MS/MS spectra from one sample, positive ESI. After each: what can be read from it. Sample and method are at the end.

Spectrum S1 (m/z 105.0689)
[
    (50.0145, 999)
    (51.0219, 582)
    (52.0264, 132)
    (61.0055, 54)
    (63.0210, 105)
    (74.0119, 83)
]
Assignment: The ion is C8H9+. Confidence 1.00. Observed at 91 s.

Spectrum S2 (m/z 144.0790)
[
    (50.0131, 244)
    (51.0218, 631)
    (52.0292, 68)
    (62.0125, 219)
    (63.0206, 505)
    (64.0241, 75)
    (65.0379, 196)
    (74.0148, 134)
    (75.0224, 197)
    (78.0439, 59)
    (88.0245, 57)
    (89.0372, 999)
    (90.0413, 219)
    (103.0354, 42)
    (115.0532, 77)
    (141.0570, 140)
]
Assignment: The ion is C10H10N+. Likely class: Quinolines and derivatives. Confidence 1.00. Observed at 92 s.

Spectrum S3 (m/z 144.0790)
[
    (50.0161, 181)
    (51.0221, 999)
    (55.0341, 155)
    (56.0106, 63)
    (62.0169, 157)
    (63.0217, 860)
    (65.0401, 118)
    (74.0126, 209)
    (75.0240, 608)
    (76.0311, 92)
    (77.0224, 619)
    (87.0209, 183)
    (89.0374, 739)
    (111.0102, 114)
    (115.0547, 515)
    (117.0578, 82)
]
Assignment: Assigned ions: 115.0547 C9H7+, 89.0374 C7H5+, 63.0217 C5H3+, 51.0221 C4H3+. The ion is C10H10N+. Likely class: Quinolines and derivatives. Confidence 1.00. Observed at 93 s.

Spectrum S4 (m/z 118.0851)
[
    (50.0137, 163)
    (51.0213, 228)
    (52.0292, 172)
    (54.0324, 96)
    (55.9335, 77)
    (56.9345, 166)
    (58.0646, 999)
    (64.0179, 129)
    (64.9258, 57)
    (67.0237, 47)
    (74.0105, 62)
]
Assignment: Main product ions: 58.0646 C3H8N+, 54.0324 C3H4N+, 51.0213 C4H3+. The ion is C5H12NO2+. Confidence 0.91. Observed at 96 s.

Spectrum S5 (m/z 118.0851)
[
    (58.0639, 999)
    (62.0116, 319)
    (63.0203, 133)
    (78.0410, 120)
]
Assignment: The ion is C5H12NO2+. Confidence 0.95. Observed at 97 s.

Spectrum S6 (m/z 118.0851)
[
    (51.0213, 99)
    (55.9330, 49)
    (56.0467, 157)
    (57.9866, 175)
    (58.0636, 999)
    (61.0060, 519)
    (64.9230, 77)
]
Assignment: Peaks explained: 58.0636 C3H8N+, 51.0213 C4H3+. The ion is C5H12NO2+. Confidence 1.00. Observed at 99 s.

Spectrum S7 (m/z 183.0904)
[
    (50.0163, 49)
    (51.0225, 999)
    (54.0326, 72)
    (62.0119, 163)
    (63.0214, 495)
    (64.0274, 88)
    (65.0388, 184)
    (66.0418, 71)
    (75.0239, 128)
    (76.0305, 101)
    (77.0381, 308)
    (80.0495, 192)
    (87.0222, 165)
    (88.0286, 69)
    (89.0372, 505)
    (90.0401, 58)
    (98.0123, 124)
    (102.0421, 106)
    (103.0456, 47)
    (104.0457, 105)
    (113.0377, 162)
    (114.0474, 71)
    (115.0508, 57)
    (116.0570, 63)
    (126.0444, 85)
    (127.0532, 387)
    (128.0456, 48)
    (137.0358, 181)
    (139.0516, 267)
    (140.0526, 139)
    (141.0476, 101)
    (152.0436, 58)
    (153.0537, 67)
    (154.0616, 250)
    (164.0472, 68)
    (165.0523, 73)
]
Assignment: Fragments: 127.0532 C10H7+, 89.0372 C7H5+, 80.0495 C5H6N+, 77.0381 C6H5+, 63.0214 C5H3+, 51.0225 C4H3+. C12H11N2+; most likely C12H10N2 as [M+H]+. No structure assigned. Confidence 0.97. Observed at 105 s.
Possible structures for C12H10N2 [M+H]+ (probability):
  5,10-dihydrophenazine, c1ccc2c(c1)Nc1ccccc1N2 7%
  9H-carbazol-3-amine, Nc1ccc2[nH]c3ccccc3c2c1 5%
  other 88%

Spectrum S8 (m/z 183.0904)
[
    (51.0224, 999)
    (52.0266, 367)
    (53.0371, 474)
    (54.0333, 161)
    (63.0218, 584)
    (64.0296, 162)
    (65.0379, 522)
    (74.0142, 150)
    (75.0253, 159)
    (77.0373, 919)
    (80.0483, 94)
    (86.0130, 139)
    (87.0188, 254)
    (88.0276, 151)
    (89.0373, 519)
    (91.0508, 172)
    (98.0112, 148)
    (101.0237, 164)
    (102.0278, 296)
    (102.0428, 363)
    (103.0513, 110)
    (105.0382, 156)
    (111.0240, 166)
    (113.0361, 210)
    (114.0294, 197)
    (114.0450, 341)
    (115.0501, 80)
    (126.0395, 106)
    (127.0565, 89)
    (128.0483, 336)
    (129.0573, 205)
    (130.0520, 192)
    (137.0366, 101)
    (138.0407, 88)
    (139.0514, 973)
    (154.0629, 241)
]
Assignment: Main product ions: 89.0373 C7H5+, 77.0373 C6H5+, 65.0379 C5H5+, 63.0218 C5H3+, 53.0371 C4H5+, 51.0224 C4H3+. C12H11N2+; most likely C12H10N2 as [M+H]+. No structure assigned. Confidence 0.96. Observed at 107 s.
Possible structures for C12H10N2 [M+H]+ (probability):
  5,10-dihydrophenazine, c1ccc2c(c1)Nc1ccccc1N2 7%
  9H-carbazol-3-amine, Nc1ccc2[nH]c3ccccc3c2c1 5%
  other 88%

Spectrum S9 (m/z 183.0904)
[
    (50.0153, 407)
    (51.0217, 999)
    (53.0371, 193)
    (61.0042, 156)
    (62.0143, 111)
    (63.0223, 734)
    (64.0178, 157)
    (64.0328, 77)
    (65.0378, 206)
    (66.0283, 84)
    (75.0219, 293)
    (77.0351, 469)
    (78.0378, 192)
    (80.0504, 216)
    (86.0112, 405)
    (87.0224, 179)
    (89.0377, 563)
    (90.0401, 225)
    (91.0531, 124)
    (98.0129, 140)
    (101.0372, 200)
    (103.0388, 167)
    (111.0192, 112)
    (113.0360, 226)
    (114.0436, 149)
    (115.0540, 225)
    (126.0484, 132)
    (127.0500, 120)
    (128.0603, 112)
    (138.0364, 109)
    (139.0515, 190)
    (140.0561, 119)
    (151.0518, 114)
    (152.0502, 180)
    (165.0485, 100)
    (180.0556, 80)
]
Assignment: Main product ions: 115.0540 C9H7+, 89.0377 C7H5+, 80.0504 C5H6N+, 65.0378 C5H5+, 63.0223 C5H3+, 51.0217 C4H3+. C12H11N2+; most likely C12H10N2 as [M+H]+. No structure assigned. Confidence 0.94. Observed at 107 s.

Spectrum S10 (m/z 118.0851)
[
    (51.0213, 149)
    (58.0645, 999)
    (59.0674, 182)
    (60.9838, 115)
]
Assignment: Peaks explained: 58.0645 C3H8N+, 51.0213 C4H3+. The ion is C5H12NO2+. Confidence 0.96. Observed at 110 s.

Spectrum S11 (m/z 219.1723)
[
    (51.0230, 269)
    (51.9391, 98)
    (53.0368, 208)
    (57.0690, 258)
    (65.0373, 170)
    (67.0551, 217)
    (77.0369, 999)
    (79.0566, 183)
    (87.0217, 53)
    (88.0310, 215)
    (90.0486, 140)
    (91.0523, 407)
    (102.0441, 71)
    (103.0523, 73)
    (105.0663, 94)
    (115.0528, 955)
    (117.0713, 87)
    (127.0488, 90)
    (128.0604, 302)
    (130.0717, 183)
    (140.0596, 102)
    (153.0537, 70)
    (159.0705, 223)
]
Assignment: Fragment formulas: 115.0528 C9H7+, 77.0369 C6H5+. The ion is C15H23O+. Confidence 0.99. Observed at 110 s.

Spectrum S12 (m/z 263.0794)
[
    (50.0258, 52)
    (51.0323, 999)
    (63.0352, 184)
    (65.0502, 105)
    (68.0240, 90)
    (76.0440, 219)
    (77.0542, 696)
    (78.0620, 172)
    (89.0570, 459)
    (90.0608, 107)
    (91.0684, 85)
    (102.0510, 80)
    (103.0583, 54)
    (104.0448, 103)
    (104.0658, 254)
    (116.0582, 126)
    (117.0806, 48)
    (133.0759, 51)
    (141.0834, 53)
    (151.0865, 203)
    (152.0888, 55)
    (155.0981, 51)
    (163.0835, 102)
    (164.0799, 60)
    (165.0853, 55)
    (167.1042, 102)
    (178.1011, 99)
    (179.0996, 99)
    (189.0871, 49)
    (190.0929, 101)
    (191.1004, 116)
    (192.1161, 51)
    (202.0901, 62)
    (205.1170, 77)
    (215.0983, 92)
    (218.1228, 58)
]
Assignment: Unassigned. Observed at 126 s.

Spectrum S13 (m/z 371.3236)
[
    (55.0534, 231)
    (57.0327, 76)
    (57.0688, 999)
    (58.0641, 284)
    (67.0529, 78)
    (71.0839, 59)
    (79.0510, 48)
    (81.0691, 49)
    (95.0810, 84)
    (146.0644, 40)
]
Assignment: Assigned ions: 67.0529 C5H7+, 58.0641 C3H8N+, 57.0688 C4H9+, 55.0534 C4H7+. The ion is C21H43N2O3+. Confidence 0.99. Observed at 139 s.

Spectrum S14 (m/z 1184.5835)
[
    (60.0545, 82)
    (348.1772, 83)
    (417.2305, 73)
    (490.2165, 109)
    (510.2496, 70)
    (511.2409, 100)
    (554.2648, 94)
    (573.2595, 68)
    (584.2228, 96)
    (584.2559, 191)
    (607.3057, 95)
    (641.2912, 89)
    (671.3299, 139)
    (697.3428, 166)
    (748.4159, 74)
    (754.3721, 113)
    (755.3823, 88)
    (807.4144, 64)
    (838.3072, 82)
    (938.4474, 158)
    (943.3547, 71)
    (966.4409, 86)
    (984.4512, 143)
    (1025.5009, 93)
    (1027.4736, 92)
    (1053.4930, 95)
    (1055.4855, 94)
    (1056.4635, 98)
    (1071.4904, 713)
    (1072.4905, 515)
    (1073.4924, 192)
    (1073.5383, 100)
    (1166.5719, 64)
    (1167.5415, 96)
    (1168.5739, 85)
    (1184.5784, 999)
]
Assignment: Unknown. Observed at 145 s.

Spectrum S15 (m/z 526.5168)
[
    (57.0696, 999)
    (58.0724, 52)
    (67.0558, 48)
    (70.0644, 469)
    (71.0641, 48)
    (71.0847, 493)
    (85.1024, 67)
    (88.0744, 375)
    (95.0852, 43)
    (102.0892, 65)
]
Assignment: Fragment formulas: 95.0852 C7H11+, 85.1024 C6H13+, 71.0847 C5H11+, 57.0696 C4H9+. The ion is C33H68NO3+. Confidence 0.96. Observed at 190 s.

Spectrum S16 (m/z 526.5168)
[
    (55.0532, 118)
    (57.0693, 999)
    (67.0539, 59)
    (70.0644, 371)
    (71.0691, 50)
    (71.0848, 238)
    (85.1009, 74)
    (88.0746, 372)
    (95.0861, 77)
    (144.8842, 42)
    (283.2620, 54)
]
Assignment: Main product ions: 71.0848 C5H11+, 57.0693 C4H9+. The ion is C33H68NO3+. Confidence 0.96. Observed at 191 s.

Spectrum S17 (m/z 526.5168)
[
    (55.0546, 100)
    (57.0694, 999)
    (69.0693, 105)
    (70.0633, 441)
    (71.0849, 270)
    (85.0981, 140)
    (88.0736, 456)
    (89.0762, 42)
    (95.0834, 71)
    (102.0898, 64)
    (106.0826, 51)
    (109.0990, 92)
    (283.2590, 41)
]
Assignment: Assigned ions: 71.0849 C5H11+, 69.0693 C5H9+, 57.0694 C4H9+, 55.0546 C4H7+. The ion is C33H68NO3+. Confidence 0.96. Observed at 194 s.

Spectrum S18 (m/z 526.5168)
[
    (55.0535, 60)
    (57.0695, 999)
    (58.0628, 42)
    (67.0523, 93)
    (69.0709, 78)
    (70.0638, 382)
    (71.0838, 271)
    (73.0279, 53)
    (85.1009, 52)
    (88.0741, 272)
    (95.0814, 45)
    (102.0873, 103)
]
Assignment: Fragments: 71.0838 C5H11+, 57.0695 C4H9+. The ion is C33H68NO3+. Confidence 0.96. Observed at 194 s.

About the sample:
Sample origin: Antarctic bacteria
Acquired on: Agilent QTOF
Medium: M2
Study: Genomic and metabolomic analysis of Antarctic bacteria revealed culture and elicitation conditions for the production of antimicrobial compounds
